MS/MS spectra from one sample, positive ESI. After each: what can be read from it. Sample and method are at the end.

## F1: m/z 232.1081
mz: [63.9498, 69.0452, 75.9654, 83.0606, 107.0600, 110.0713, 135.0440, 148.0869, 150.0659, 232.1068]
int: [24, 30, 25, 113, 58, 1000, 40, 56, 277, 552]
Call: The ion is C12H14N3O2+. It comes off at 9.1 min.
Peak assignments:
- 83.0606 C4H7N2+
- 107.0600 C6H7N2+
- 110.0713 C5H8N3+
- 135.0440 C8H7O2+ (loss of C4H7N3)
- 148.0869 C8H10N3+ (loss of C4H4O2)
- 150.0659 C7H8N3O+ (loss of C5H6O)
- 232.1068 C12H14N3O2+ precursor

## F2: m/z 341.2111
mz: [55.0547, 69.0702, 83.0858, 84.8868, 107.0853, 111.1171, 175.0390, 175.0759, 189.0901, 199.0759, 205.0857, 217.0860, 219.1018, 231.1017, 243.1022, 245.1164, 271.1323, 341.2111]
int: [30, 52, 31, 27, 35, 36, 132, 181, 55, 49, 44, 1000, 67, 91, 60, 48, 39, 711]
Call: The ion is C22H29O3+. It comes off at 9.1 min.
Peak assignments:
- 69.0702 C5H9+
- 175.0390 C10H7O3+
- 175.0759 C11H11O2+
- 189.0901 C12H13O2+
- 199.0759 C13H11O2+
- 205.0857 C12H13O3+
- 217.0860 C13H13O3+
- 219.1018 C13H15O3+
- 231.1017 C14H15O3+
- 243.1022 C15H15O3+ (loss of C7H14)
- 245.1164 C15H17O3+ (loss of C7H12)
- 341.2111 C22H29O3+ precursor

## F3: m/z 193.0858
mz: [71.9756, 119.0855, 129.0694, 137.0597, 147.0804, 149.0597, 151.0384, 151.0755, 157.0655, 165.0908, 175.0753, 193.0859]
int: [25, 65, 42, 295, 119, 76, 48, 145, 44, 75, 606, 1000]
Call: The ion is C11H13O3+. It comes off at 8.8 min.
Peak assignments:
- 119.0855 C9H11+ (loss of C2H2O3)
- 129.0694 C10H9+ (loss of CH2O2 + H2O)
- 137.0597 C8H9O2+ (loss of C3H4O)
- 147.0804 C10H11O+ (loss of CH2O2)
- 149.0597 C9H9O2+ (loss of C2H4O)
- 151.0384 C8H7O3+ (loss of C3H6)
- 151.0755 C9H11O2+ (loss of C2H2O)
- 157.0655 C11H9O+ (loss of 2 H2O)
- 165.0908 C10H13O2+ (loss of CO)
- 175.0753 C11H11O2+ (loss of H2O)
- 193.0859 C11H13O3+ precursor

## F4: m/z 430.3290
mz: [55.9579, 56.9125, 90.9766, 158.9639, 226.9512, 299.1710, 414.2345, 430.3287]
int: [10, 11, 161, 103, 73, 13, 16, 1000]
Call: Unassigned. It comes off at 8.9 min.

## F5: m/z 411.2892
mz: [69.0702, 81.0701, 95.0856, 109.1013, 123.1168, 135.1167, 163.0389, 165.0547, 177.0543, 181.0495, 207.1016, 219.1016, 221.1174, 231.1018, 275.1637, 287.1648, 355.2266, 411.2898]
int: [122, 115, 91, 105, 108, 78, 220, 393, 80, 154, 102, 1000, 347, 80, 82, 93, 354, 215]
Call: The ion is C27H39O3+. It comes off at 8.7 min.
Peak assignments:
- 69.0702 C5H9+
- 81.0701 C6H9+
- 95.0856 C7H11+
- 109.1013 C8H13+
- 123.1168 C9H15+
- 135.1167 C10H15+
- 163.0389 C9H7O3+
- 165.0547 C9H9O3+
- 177.0543 C10H9O3+
- 207.1016 C12H15O3+
- 219.1016 C13H15O3+
- 221.1174 C13H17O3+
- 231.1018 C14H15O3+
- 275.1637 C17H23O3+
- 287.1648 C18H23O3+
- 355.2266 C23H31O3+ (loss of C4H8)
- 411.2898 C27H39O3+ precursor

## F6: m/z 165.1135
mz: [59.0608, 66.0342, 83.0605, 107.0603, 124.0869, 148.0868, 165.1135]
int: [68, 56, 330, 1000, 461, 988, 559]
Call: The ion is C8H13N4+. It comes off at 11.8 min.
Peak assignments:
- 59.0608 C2H7N2+
- 66.0342 C4H4N+ (loss of C4H9N3)
- 83.0605 C4H7N2+ (loss of C4H6N2)
- 107.0603 C6H7N2+ (loss of C2H6N2)
- 124.0869 C6H10N3+ (loss of C2H3N)
- 148.0868 C8H10N3+ (loss of NH3)
- 165.1135 C8H13N4+ precursor

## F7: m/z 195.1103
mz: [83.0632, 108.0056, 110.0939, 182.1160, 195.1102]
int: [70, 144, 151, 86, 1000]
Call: The ion is C8H16N2NaO2+. It comes off at 11.4 min.
Peak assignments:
- 108.0056 C3H3NNaO2+ (loss of C5H13N)
- 110.0939 C5H13NNa+ (loss of C3H3NO2)
- 195.1102 C8H16N2NaO2+ precursor

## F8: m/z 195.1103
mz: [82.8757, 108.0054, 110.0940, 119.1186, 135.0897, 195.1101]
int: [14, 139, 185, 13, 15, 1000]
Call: C8H16N2NaO2+; most likely C8H16N2O2 as [M+Na]+. No structure assigned. It comes off at 11.8 min.
Peak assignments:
- 108.0054 C3H3NNaO2+ (loss of C5H13N)
- 110.0940 C5H13NNa+ (loss of C3H3NO2)
- 119.1186 C5H15N2O+ (loss of C3HNaO)
- 135.0897 C6H12N2Na+ (loss of C2H4O2)
- 195.1101 C8H16N2NaO2+ precursor

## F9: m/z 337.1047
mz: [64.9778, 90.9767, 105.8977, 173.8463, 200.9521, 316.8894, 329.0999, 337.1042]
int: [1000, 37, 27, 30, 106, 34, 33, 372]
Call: Unassigned. It comes off at 9.0 min.

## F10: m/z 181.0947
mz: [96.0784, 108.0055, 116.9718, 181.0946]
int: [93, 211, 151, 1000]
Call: C7H14N2NaO2+; most likely C7H14N2O2 as [M+Na]+. No structure assigned. It comes off at 11.2 min.
Peak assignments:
- 96.0784 C4H11NNa+ (loss of C3H3NO2)
- 108.0055 C3H3NNaO2+ (loss of C4H11N)
- 181.0946 C7H14N2NaO2+ precursor
Chance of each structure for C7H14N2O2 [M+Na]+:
- N-(diethylcarbamoyl)acetamide, CCN(CC)C(=O)NC(C)=O: 28%
- something else: 72%

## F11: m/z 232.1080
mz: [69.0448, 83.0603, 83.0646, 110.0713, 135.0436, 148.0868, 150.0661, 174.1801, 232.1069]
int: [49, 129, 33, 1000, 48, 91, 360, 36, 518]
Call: The ion is C12H14N3O2+. It comes off at 9.5 min.
Peak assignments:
- 69.0448 C3H5N2+
- 83.0603 C4H7N2+
- 110.0713 C5H8N3+
- 135.0436 C8H7O2+ (loss of C4H7N3)
- 148.0868 C8H10N3+ (loss of C4H4O2)
- 150.0661 C7H8N3O+ (loss of C5H6O)
- 232.1069 C12H14N3O2+ precursor

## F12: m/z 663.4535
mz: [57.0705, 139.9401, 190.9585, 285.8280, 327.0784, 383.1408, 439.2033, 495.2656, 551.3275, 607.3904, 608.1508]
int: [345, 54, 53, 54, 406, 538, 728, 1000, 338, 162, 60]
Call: Not annotated. It comes off at 10.6 min.

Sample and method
Source given for the study: environmental samples
MS platform: Q Exactive
Method: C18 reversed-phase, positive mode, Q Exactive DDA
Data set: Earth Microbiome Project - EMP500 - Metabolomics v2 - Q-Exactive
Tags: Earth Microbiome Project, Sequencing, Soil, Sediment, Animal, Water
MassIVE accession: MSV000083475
